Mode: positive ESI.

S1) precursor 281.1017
82.909 = 3.6; 99.043 = 3.1 (C5H7O2+); 123.044 = 4.9 (C7H7O2+); 155.071 = 3.8 (C8H11O3+); 161.060 = 7.3 (C10H9O2+); 167.070 = 4.7 (C9H11O3+); 181.049 = 21.4 (C9H9O4+); 189.055 = 7.5 (C11H9O3+); 193.086 = 4.3 (C11H13O3+); 201.043 = 7.9; 207.066 = 3.5; 217.048 = 3.5; 221.081 = 6.1 (C12H13O4+); 251.091 = 33.9 (C13H15O5+); 281.101 = 100.0 (C14H17O6+ (precursor)).
What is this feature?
Best ion formula, uncertain: C14H17O6+. Another ion of the same compound would help confirm this. Estimated probability 0.74. Retention time: 0.5 min.

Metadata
Organism or sample type: Homo sapiens
Acquired on: Q Exactive
Preparation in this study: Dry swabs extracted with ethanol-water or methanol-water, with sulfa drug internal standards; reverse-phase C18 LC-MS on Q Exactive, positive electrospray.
Material: nasal cavity swab
Method: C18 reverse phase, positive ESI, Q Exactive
Treatment: bacteriophage therapy with antibiotics
Time: day 17
Clinical group: Staphylococcus aureus device infection
Extract: ethanol-water (1:1)
Study: Bacteriophage
Tags: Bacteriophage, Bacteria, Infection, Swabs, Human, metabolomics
